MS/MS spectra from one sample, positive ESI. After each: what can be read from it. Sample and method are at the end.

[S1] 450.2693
55.0550 3
83.0860 4 C6H11+
97.1013 16 C7H13+
107.0856 7 C8H11+
125.0959 26 C8H13O+
135.0801 5 C9H11O+
153.0909 5 C9H13O2+
171.1010 66 C9H15O3+
172.1047 4
189.1115 34 C9H17O4+
227.1270 93 C12H19O4+
228.1304 9
245.1375 100 C12H21O5+
246.1406 11
397.2210 12 C21H33O7+ (2 H2O + NH3 lost)
415.2320 15 C21H35O8+ (H2O + NH3 lost)
-> Tentative composition C21H40NO9+. Eluted at 8.4 min.

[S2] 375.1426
95.0857 4
109.0650 3
123.0806 3
125.0956 3
129.0701 7 C10H9+
137.0593 100 C8H9O2+
138.0626 3
153.0544 3
157.0647 8 C11H9O+
167.1067 3
174.0680 8
175.0749 17 C11H11O2+
189.0901 17 C12H13O2+ (C8H10O5 lost)
233.0810 4 C13H13O4+ (C7H10O3 lost)
255.2323 4
275.1649 3
279.1007 9 C18H15O3+ (C2H8O4 lost)
311.1272 7 C19H19O4+ (CH2O2 + H2O lost)
-> Level 3: C20H22O7 | [M+H]+ | Nortrachelogenin or isomer | O(C)c1cc(CC2(O)C(=O)OCC2Cc2ccc(O)c(OC)c2)ccc1O. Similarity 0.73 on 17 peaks. Eluted at 8.2 min.

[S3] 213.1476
67.0547 43 C5H7+ (C7H14O3 lost)
81.0703 100 C6H9+ (C6H12O3 lost)
83.0859 41 C6H11+ (C6H10O3 lost)
89.0600 49
91.0545 25 C7H7+ (C5H14O3 lost)
93.0700 65 C7H9+ (C5H12O3 lost)
95.0494 25 C6H7O+ (C6H14O2 lost)
95.0858 96 C7H11+ (C5H10O3 lost)
107.0857 64 C8H11+ (C4H10O3 lost)
109.1013 43 C8H13+ (C4H8O3 lost)
111.0803 25 C7H11O+ (C5H10O2 lost)
121.1011 43 C9H13+ (C3H8O3 lost)
133.1008 29 C10H13+ (C2H8O3 lost)
135.1165 44 C10H15+ (C2H6O3 lost)
149.1324 49 C11H17+ (CH2O2 + H2O lost)
159.1165 26 C12H15+ (3 H2O lost)
167.1060 24 C10H15O2+ (C2H6O lost)
195.1226 24
-> Composition C12H21O3+; not identified further. Eluted at 8.3 min.

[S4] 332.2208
81.0702 5 C6H9+
95.0858 6 C7H11+
107.0492 6 C7H7O+
107.0856 4 C8H11+
119.0855 5 C9H11+
121.1010 4 C9H13+
145.0640 5 C10H9O+ (C10H21NO2 lost)
145.1013 4 C11H13+ (C9H17NO3 lost)
147.0801 5 C10H11O+ (C10H19NO2 lost)
211.1476 9 C16H19+ (C4H11NO3 lost)
251.1785 23 C19H23+ (CH7NO3 lost)
267.1736 8 C19H23O+ (CH7NO2 lost)
269.1891 46 C19H25O+ (CH5NO2 lost)
270.1938 5
287.1993 6 C19H27O2+ (CH3NO lost)
297.1838 100 C20H25O2+ (H2O + NH3 lost)
298.1870 16
315.1937 24
-> Composition C20H30NO3+; not identified further. Eluted at 8.4 min.

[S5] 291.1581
81.0702 22 C6H9+
95.0857 25 C7H11+ (C10H12O4 lost)
97.0652 13 C6H9O+ (C11H14O3 lost)
107.0858 21 C8H11+ (C9H12O4 lost)
109.1015 13 C8H13+ (C9H10O4 lost)
123.0438 69 C7H7O2+ (C10H16O2 lost)
145.1013 13 C11H13+ (C6H10O4 lost)
159.1166 13 C12H15+ (C5H8O4 lost)
185.1324 12 C14H17+ (C3H6O4 lost)
217.1589 13 C15H21O+ (C2H2O3 lost)
227.1424 50 C16H19O+ (CH2O2 + H2O lost)
231.0645 26
233.0448 44
245.1527 100 C16H21O2+ (CH2O2 lost)
249.0757 52
273.1484 33 C17H21O3+ (H2O lost)
273.1831 11
291.1582 52 C17H23O4+ precursor
-> Composition C17H23O4+; not identified further. Eluted at 8.5 min.

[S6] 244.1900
81.0703 12 C6H9+ (C7H17NO3 lost)
83.0859 10 C6H11+ (C7H15NO3 lost)
93.0700 6 C7H9+ (C6H17NO3 lost)
95.0857 11 C7H11+ (C6H15NO3 lost)
97.1014 8 C7H13+ (C6H13NO3 lost)
107.0857 10 C8H11+ (C5H15NO3 lost)
121.1010 8 C9H13+ (C4H13NO3 lost)
125.0956 7 C8H13O+ (C5H13NO2 lost)
163.1119 6 C11H15O+ (C2H11NO2 lost)
163.1476 32 C12H19+ (CH7NO3 lost)
173.1320 10 C13H17+ (H9NO3 lost)
180.1741 59 C12H22N+ (CH2O2 + H2O lost)
181.1588 13 C12H21O+ (CH5NO2 lost)
198.1847 11 C12H24NO+ (CH2O2 lost)
208.1691 39 C13H22NO+ (2 H2O lost)
226.1795 100 C13H24NO2+ (H2O lost)
227.1266 9
227.1836 9
-> C13H26NO3+; most likely C13H25NO3 as [M+H]+. No structure assigned. Likely class: Fatty Acyls. Eluted at 8.4 min.
Structure candidates for C13H25NO3 [M+H]+, most likely first: 13-amino-13-oxotridecanoic acid, NC(=O)CCCCCCCCCCCC(=O)O (in silico) 21% | something else 79%

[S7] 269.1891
59.0495 16 C3H7O+
81.0703 19 C6H9+ (C13H16O lost)
85.0652 21 C5H9O+ (C14H16 lost)
93.0702 12 C7H9+ (C12H16O lost)
95.0856 24 C7H11+ (C12H14O lost)
109.1011 35 C8H13+ (C11H12O lost)
121.1011 12 C9H13+ (C10H12O lost)
131.0854 11 C10H11+ (C9H14O lost)
157.1012 24 C12H13+ (C7H12O lost)
169.1008 29 C13H13+ (C6H12O lost)
175.1114 21 C12H15O+ (C7H10 lost)
195.1011 11
195.1171 33 C15H15+ (C4H10O lost)
209.1327 11 C16H17+ (C3H8O lost)
211.1484 30 C16H19+ (C3H6O lost)
227.1422 19 C16H19O+ (C3H6 lost)
251.1802 22 C19H23+ (H2O lost)
269.1889 100 C19H25O+ precursor
-> Composition C19H25O+; not identified further. Possibly formed in the source. Eluted at 8.4 min.

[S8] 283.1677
67.0548 4 C5H7+
81.0701 4
85.0651 100 C5H9O+ (C14H14O lost)
95.0857 4
107.0857 4 C8H11+ (C11H12O2 lost)
121.1013 4 C9H13+ (C10H10O2 lost)
131.0855 5 C10H11+ (C9H12O2 lost)
148.8170 3
195.1169 10 C15H15+ (C4H8O2 lost)
199.1122 11 C14H15O+ (C5H8O lost)
219.1384 5 C14H19O2+ (C5H4 lost)
223.1114 5 C16H15O+ (C3H8O lost)
225.1260 23
237.1633 9 C18H21+ (CH2O2 lost)
250.1347 17 C18H18O+•
255.1380 4
265.1601 43
283.1685 100 C19H23O2+ precursor
-> Composition C19H23O2+; not identified further. Eluted at 8.4 min.

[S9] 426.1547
91.0545 3
101.0601 7 C5H9O2+
114.0914 2
171.0910 40 C11H11N2+
172.0956 4
199.0859 100 C12H11N2O+
200.0909 8
228.0762 28 C12H10N3O2+ (C12H10N2O lost)
240.0777 3
299.1353 2
329.1503 16
400.2701 2
-> Composition C24H20N5O3+; not identified further. Likely class: Diazanaphthalenes. Eluted at 8.5 min.

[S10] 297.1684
95.0857 3
105.0701 6 C8H9+ (C8H16O5 lost)
107.0493 5 C7H7O+ (C9H18O4 lost)
121.1011 10 C9H13+ (C7H12O5 lost)
133.0649 5 C9H9O+ (C7H16O4 lost)
135.0438 4 C8H7O2+ (C8H18O3 lost)
137.0597 3
145.1004 3
149.0230 8 C8H5O3+ (C8H20O2 lost)
191.1422 5 C13H19O+ (C3H6O4 lost)
197.1318 13 C15H17+ (CH8O5 lost)
215.1425 25 C15H19O+ (CH6O4 lost)
225.0908 5
233.1530 100 C15H21O2+ (CH2O2 + H2O lost)
234.1562 13
243.1379 5 C16H19O2+ (3 H2O lost)
251.1629 5 C15H23O3+ (CH2O2 lost)
263.1271 4 C15H19O4+ (CH6O lost)
-> C16H25O5+; most likely C16H24O5 as [M+H]+. No structure assigned. Eluted at 8.2 min.

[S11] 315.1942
91.0546 5 C7H7+
95.0858 3 C7H11+
107.0492 10 C7H7O+
107.0857 6 C8H11+
131.0854 10 C10H11+ (C10H16O3 lost)
133.0645 7 C9H9O+ (C11H18O2 lost)
145.1008 19 C11H13+ (C9H14O3 lost)
157.1009 9 C12H13+ (C8H14O3 lost)
171.1163 5 C13H15+ (C7H12O3 lost)
183.1166 4 C14H15+ (C6H12O3 lost)
195.1164 12 C15H15+ (C5H12O3 lost)
209.1319 6 C16H17+ (C4H10O3 lost)
211.1479 4 C16H19+ (C4H8O3 lost)
251.1790 34 C19H23+ (CH2O2 + H2O lost)
252.1819 5
269.1892 17 C19H25O+ (CH2O2 lost)
297.1840 19 C20H25O2+ (H2O lost)
315.1944 100 C20H27O3+ precursor
-> Composition C20H27O3+; not identified further. Possibly formed in the source. Eluted at 8.3 min.

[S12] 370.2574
81.0702 22 C6H9+
95.0858 33 C7H11+
107.0858 27 C8H11+
109.1015 23 C8H13+
111.0442 23 C6H7O2+
123.1168 42 C9H15+
133.1013 22 C10H13+
201.1631 37 C15H21+ (C5H15NO5 lost)
209.1170 28 C12H17O3+ (C8H19NO2 lost)
211.1471 46
243.1740 34 C17H23O+ (C3H13NO4 lost)
253.1941 49 C19H25+ (CH11NO5 lost)
271.1690 23 C18H23O2+ (C2H13NO3 lost)
271.2055 100 C19H27O+ (CH9NO4 lost)
289.1797 37 C18H25O3+ (C2H11NO2 lost)
289.2164 46 C19H29O2+ (CH7NO3 lost)
299.2000 30 C20H27O2+ (H9NO3 lost)
317.2099 67 C20H29O3+ (2 H2O + NH3 lost)
-> C20H36NO5+; most likely C20H32O5 as [M+NH4]+. No structure assigned. Eluted at 8.3 min.

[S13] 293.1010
107.0856 5 C8H11+ (C7H6O6 lost)
109.1012 3
115.0390 9 C5H7O3+ (C10H10O3 lost)
125.0958 3
129.0180 8 C5H5O4+ (C10H12O2 lost)
135.0798 5 C9H11O+ (C6H6O5 lost)
153.0906 12 C9H13O2+ (C6H4O4 lost)
157.0491 49 C7H9O4+ (C8H8O2 lost)
205.0855 5 C12H13O3+ (C3H4O3 lost)
207.0642 5 C11H11O4+ (C4H6O2 lost)
211.1474 3
229.1580 10
233.0801 100 C13H13O4+ (C2H4O2 lost)
234.0837 9
235.0594 6 C12H11O5+ (C3H6O lost)
247.1685 13
257.0789 4
275.1636 3
-> C15H17O6+; most likely C15H16O6 as [M+H]+. No structure assigned. Eluted at 8.3 min.

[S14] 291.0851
97.1013 3
107.0856 2
125.0959 5
153.0906 2
171.1014 2
185.1319 5
207.0645 9 C11H11O4+ (C4H4O2 lost)
209.1521 2
227.1439 3
231.0645 40 C13H11O4+ (C2H4O2 lost)
232.0684 3
233.0437 59 C12H9O5+ (C3H6O lost)
234.0473 5
245.1536 3
249.0749 100 C13H13O5+ (C2H2O lost)
250.0782 9
273.0747 17 C15H13O5+ (H2O lost)
291.0852 26 C15H15O6+ precursor
-> [M+H]+, C15H14O6, c1c(O)cc2cc3c(c(O)c2c1OC)C(=O)CC(C)(O)O3, Fonsecin [level 2]. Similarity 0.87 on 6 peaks. Eluted at 8.2 min.

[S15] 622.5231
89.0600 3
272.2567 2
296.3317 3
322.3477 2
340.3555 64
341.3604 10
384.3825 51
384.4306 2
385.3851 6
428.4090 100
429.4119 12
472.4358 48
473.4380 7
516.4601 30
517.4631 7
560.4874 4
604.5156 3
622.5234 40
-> Unknown. Eluted at 8.5 min.

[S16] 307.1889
69.0703 8 C5H9+
81.0703 9 C6H9+
93.0702 8 C7H9+
107.0856 22 C8H11+
133.1008 8 C10H13+ (C8H14O4 lost)
147.0801 10 C10H11O+ (C8H16O3 lost)
214.1678 10
215.1794 32 C16H23+ (C2H4O4 lost)
225.1637 26 C17H21+ (CH6O4 lost)
227.1442 8
243.1378 10 C16H19O2+ (C2H8O2 lost)
243.1735 100 C17H23O+ (CH2O2 + H2O lost)
245.1529 13 C16H21O2+ (C2H6O2 lost)
261.1841 37 C17H25O2+ (CH2O2 lost)
271.1689 9 C18H23O2+ (2 H2O lost)
273.1488 9 C17H21O3+ (CH6O lost)
289.1796 73 C18H25O3+ (H2O lost)
291.1611 8
-> Composition C18H27O4+; not identified further. Eluted at 8.5 min.

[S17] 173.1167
67.0547 72 C5H7+ (C4H10O3 lost)
71.0496 7 C4H7O+ (C5H10O2 lost)
81.0703 22 C6H9+ (C3H8O3 lost)
83.0860 5 C6H11+ (C3H6O3 lost)
85.0651 12 C5H9O+ (C4H8O2 lost)
91.0545 6 C7H7+ (C2H10O3 lost)
95.0858 25 C7H11+ (C2H6O3 lost)
97.0644 10 C6H9O+ (C3H8O2 lost)
109.1012 100 C8H13+ (CH2O2 + H2O lost)
110.1046 6
111.0443 12
127.1118 17 C8H15O+ (CH2O2 lost)
131.0853 12
132.0034 7
145.1008 11
155.0702 17
155.1064 14 C9H15O2+ (H2O lost)
173.1181 5 C9H17O3+ precursor
-> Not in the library, but it fragments like FA 9:2 offset by +18.0106 = +H2O. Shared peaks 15, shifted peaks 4. Ion formula C9H17O3+. The link is tentative. Eluted at 8.2 min.

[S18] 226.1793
81.0702 32 C6H9+ (C7H15NO2 lost)
83.0858 22 C6H11+ (C7H13NO2 lost)
93.0699 16 C7H9+ (C6H15NO2 lost)
95.0856 41 C7H11+ (C6H13NO2 lost)
97.1013 20 C7H13+ (C6H11NO2 lost)
107.0855 30 C8H11+ (C5H13NO2 lost)
109.1013 18 C8H13+ (C5H11NO2 lost)
114.0912 26 C6H12NO+ (C7H12O lost)
117.9795 21
121.1010 24 C9H13+ (C4H11NO2 lost)
135.1163 27 C10H15+ (C3H9NO2 lost)
143.9585 15
163.1112 34 C11H15O+ (C2H9NO lost)
163.1476 48 C12H19+ (CH5NO2 lost)
180.1739 100 C12H22N+ (CH2O2 lost)
181.1584 15 C12H21O+ (CH3NO lost)
208.1691 28 C13H22NO+ (H2O lost)
226.1793 58 C13H24NO2+ precursor
-> Composition C13H24NO2+; not identified further. Eluted at 8.4 min.

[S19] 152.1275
59.0498 17 C3H7O+ (C3H11NO2 lost)
73.0652 100 C4H9O+ (C2H9NO2 lost)
74.0685 4
81.0701 3
88.0044 4
89.0599 49 C4H9O2+ (C2H9NO lost)
93.0700 5
95.0491 4
95.0857 4
107.0855 8
109.1012 4
111.0438 5
111.0803 3
117.0910 17 C6H13O2+ (H2O + NH3 lost)
125.0597 5
135.0799 4
135.1011 39 C6H15O3+ (NH3 lost)
-> C6H18NO3+; most likely C6H14O3 as [M+NH4]+. No structure assigned. Likely class: Organooxygen compounds. Eluted at 8.4 min.
Structure candidates for C6H14O3 [M+NH4]+, most likely first: 2-(2-Ethoxyethoxy)ethanol, CCOCCOCCO 50% | something else 50%

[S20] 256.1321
59.0498 5
81.0704 5
91.0545 23 C7H7+ (C9H11NO2 lost)
93.0703 3
95.0858 4
105.0336 100 C7H5O+ (C9H13NO lost)
106.0372 6
107.0858 3
117.0698 52 C9H9+ (C7H9NO2 lost)
131.0855 3
134.0961 18 C9H12N+ (C7H6O2 lost)
138.0914 5
163.0751 16
197.0969 6
213.0909 7
238.1221 12 C16H16NO+ (H2O lost)
239.1062 3 C16H15O2+ (NH3 lost)
256.1332 5 C16H18NO2+ precursor
-> C16H17NO2, [M+H]+: N-Benzoyl-L-phenylalaninol or an isomer (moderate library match). c1ccc(C(=O)NC(CO)Cc2ccccc2)cc1. Class: Benzenoids / Benzene and substituted derivatives. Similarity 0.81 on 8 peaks. Eluted at 8.3 min.

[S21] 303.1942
69.0704 62 C5H9+
85.0651 35 C5H9O+
95.0858 38 C7H11+
111.1168 81 C8H15+ (C11H12O3 lost)
131.0853 100 C10H11+ (C9H16O3 lost)
133.1008 63 C10H13+ (C9H14O3 lost)
145.1009 56 C11H13+ (C8H14O3 lost)
149.0957 36 C10H13O+ (C9H14O2 lost)
157.1007 25 C12H13+ (C7H14O3 lost)
171.0799 31 C12H11O+ (C7H16O2 lost)
173.0957 60 C12H13O+ (C7H14O2 lost)
183.1164 19 C14H15+ (C5H12O3 lost)
227.1425 39 C16H19O+ (C3H8O2 lost)
257.1544 22 C17H21O2+ (C2H6O lost)
284.1712 19
285.1834 21
286.2185 41
303.1954 51 C19H27O3+ precursor
-> Composition C19H27O3+; not identified further. Eluted at 8.4 min.

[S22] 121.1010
56.9654 3
59.0496 16
65.0390 3
67.0547 19 C5H7+ (C4H6 lost)
70.0130 2
77.0391 4 C6H5+ (C3H8 lost)
79.0182 18
79.0546 64 C6H7+ (C3H6 lost)
88.0236 4
91.0546 13 C7H7+ (C2H6 lost)
93.0701 100 C7H9+ (C2H4 lost)
94.0655 3
95.0492 11
101.0547 3
105.0699 10 C8H9+ (CH4 lost)
107.0729 3
111.0447 2
121.1011 79 C9H13+ precursor
-> Composition C9H13+; not identified further. Eluted at 8.3 min.

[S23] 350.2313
107.0858 5 C8H11+
109.1012 12 C8H13+
145.1010 6 C11H13+
157.1008 5 C12H13+ (C8H19NO4 lost)
159.1168 4 C12H15+ (C8H17NO4 lost)
173.0959 7 C12H13O+ (C8H19NO3 lost)
187.1113 15 C13H15O+ (C7H17NO3 lost)
195.1163 8
211.1466 5
251.1786 43 C19H23+ (CH9NO4 lost)
252.1818 6
269.1892 100 C19H25O+ (CH7NO3 lost)
270.1923 13
285.1834 6 C19H25O2+ (CH7NO2 lost)
287.1641 8 C18H23O3+ (C2H9NO lost)
297.1837 60 C20H25O2+ (2 H2O + NH3 lost)
298.1875 9
315.1941 31 C20H27O3+ (H2O + NH3 lost)
-> Composition C20H32NO4+; not identified further. Eluted at 8.5 min.

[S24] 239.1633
59.0497 45 C3H7O+ (C11H16O2 lost)
67.0548 6 C5H7+ (C9H16O3 lost)
81.0702 13 C6H9+ (C8H14O3 lost)
91.0545 13 C7H7+ (C7H16O3 lost)
93.0699 8 C7H9+ (C7H14O3 lost)
95.0859 14 C7H11+ (C7H12O3 lost)
103.0753 16 C5H11O2+ (C9H12O lost)
105.0335 100 C7H5O+ (C7H18O2 lost)
107.0856 9 C8H11+ (C6H12O3 lost)
109.1013 11 C8H13+ (C6H10O3 lost)
119.0857 10 C9H11+ (C5H12O3 lost)
133.1010 10 C10H13+ (C4H10O3 lost)
135.1170 10 C10H15+ (C4H8O3 lost)
149.0233 18
161.1324 10 C12H17+ (C2H6O3 lost)
163.0746 86
175.1478 5 C13H19+ (CH2O2 + H2O lost)
221.1539 10 C14H21O2+ (H2O lost)
-> C14H23O3+; most likely C14H22O3 as [M+H]+. No structure assigned. Eluted at 8.2 min.

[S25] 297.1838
93.0700 5 C7H9+
107.0854 7 C8H11+ (C12H14O2 lost)
109.1011 3 C8H13+ (C12H12O2 lost)
131.0852 9 C10H11+ (C10H14O2 lost)
145.1007 55 C11H13+ (C9H12O2 lost)
146.1041 3
149.0228 15
157.1012 10 C12H13+ (C8H12O2 lost)
169.1007 6 C13H13+ (C7H12O2 lost)
183.1166 6 C14H15+ (C6H10O2 lost)
195.1162 20 C15H15+ (C5H10O2 lost)
209.1318 19 C16H17+ (C4H8O2 lost)
215.1425 6 C15H19O+ (C5H6O lost)
236.1555 16 C18H20+•
251.1788 57 C19H23+ (CH2O2 lost)
252.1819 8
282.1605 24 C19H22O2+•
297.1839 100 C20H25O2+ precursor
-> Composition C20H25O2+; not identified further. Likely class: Prenol lipids. Possibly formed in the source. Eluted at 8.5 min.

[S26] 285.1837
81.0704 20 C6H9+
85.0652 25 C5H9O+
95.0857 20 C7H11+ (C12H14O2 lost)
107.0855 22 C8H11+ (C11H14O2 lost)
131.0852 100 C10H11+ (C9H14O2 lost)
145.0644 27 C10H9O+ (C9H16O lost)
145.1007 52 C11H13+ (C8H12O2 lost)
149.0955 20 C10H13O+ (C9H12O lost)
157.1008 17 C12H13+ (C7H12O2 lost)
177.0905 33 C11H13O2+ (C8H12 lost)
183.1163 19 C14H15+ (C5H10O2 lost)
197.1320 25 C15H17+ (C4H8O2 lost)
205.1579 33 C14H21O+ (C5H4O lost)
209.1321 21 C16H17+ (C3H8O2 lost)
223.1475 28 C17H19+ (C2H6O2 lost)
225.1633 19 C17H21+ (C2H4O2 lost)
233.1526 19 C15H21O2+ (C4H4 lost)
285.1837 51 C19H25O2+ precursor
-> Composition C19H25O2+; not identified further. Eluted at 8.3 min.

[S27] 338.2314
81.0703 21 C6H9+
85.0652 68 C5H9O+
95.0857 20 C7H11+
131.0853 58 C10H11+
145.1007 27 C11H13+ (C8H19NO4 lost)
169.1005 17 C13H13+ (C6H19NO4 lost)
173.0955 38 C12H13O+ (C7H19NO3 lost)
183.1161 34 C14H15+ (C5H17NO4 lost)
197.1319 34
209.1322 24 C16H17+ (C3H15NO4 lost)
223.1474 75 C17H19+ (C2H13NO4 lost)
225.1630 58 C17H21+ (C2H11NO4 lost)
239.1784 20 C18H23+ (CH9NO4 lost)
249.1631 100 C19H21+ (H11NO4 lost)
257.1526 16 C17H21O2+ (C2H11NO2 lost)
267.1737 98 C19H23O+ (H9NO3 lost)
285.1839 87 C19H25O2+ (2 H2O + NH3 lost)
321.1672 19
-> C19H32NO4+; most likely C19H28O4 as [M+NH4]+. No structure assigned. Eluted at 8.3 min.
Structure candidates for C19H28O4 [M+NH4]+, most likely first: Monacolin J, CC1C=C2C=CC(C)C(CCC3CC(O)CC(=O)O3)C2C(O)C1 8% | CC12CCC(O)CC1=CC(O)C1C2CCC2(C)C(=O)CC(O)C12 7% | CC12CC(O)C3C(C(O)C=C4CC(O)CCC43C)C1CCC2=O 6% | something else 79%

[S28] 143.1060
55.0549 46 C4H7+ (C4H8O2 lost)
59.0498 14 C3H7O+ (C5H8O lost)
67.0548 7 C5H7+ (C3H8O2 lost)
69.0453 17
69.0704 26 C5H9+ (C3H6O2 lost)
70.0131 7
71.0496 27 C4H7O+ (C4H8O lost)
79.0182 31
79.0546 8 C6H7+ (C2H8O2 lost)
81.0704 14 C6H9+ (C2H6O2 lost)
83.0859 66 C6H11+ (C2H4O2 lost)
85.0652 27 C5H9O+ (C3H6O lost)
97.0648 22 C6H9O+ (C2H6O lost)
97.1013 100 C7H13+ (CH2O2 lost)
107.0857 26 C8H11+ (2 H2O lost)
120.0237 8
125.0959 48 C8H13O+ (H2O lost)
143.1064 29 C8H15O2+ precursor
-> C8H15O2+; most likely C8H14O2 as [M+H]+. No structure assigned. Eluted at 8.4 min.
Structure candidates for C8H14O2 [M+H]+, most likely first: CCCC1CCCC(=O)O1 15% | Cyclohexyl acetate, CC(=O)OC1CCCCC1 7% | hex-2-enyl acetate, CCCC=CCOC(C)=O 3% | something else 75%

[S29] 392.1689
129.0695 4 C10H9+
137.0594 100 C8H9O2+
138.0627 5
143.0490 2 C10H7O+
149.0230 22
149.0590 3 C9H9O2+
157.0647 8 C11H9O+
163.0750 4 C10H11O2+
167.0700 2
174.0678 5
175.0749 14 C11H11O2+
187.0747 3 C12H11O2+
189.0906 27 C12H13O2+
233.0801 18 C13H13O4+ (C7H13NO3 lost)
279.1003 7 C18H15O3+ (C2H11NO4 lost)
299.1274 2
311.1265 13 C19H19O4+ (CH7NO3 lost)
329.1369 3 C19H21O5+ (CH5NO2 lost)
-> [M+NH4]+ of C20H22O7. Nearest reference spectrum Nortrachelogenin, COc1cc(CC2COC(=O)C2(O)Cc2ccc(O)c(OC)c2)ccc1O; the fit is partial, so an isomer is as likely. (Lignans, neolignans and related compounds > Furanoid lignans). Eluted at 8.2 min.

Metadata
Organisms in the study include: Bacteria, Fungi
Acquired on: Q Exactive Plus
Study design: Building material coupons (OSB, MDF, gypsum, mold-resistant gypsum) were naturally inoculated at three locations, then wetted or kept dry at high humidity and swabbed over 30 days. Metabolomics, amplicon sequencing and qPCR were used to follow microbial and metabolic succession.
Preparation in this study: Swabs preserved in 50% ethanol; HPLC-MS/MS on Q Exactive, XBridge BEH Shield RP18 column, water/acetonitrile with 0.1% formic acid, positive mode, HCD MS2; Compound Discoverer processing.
Material: building material coupon swab
Setting: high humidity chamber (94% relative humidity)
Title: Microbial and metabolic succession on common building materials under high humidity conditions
Tags: metabolomics, built environment
MassIVE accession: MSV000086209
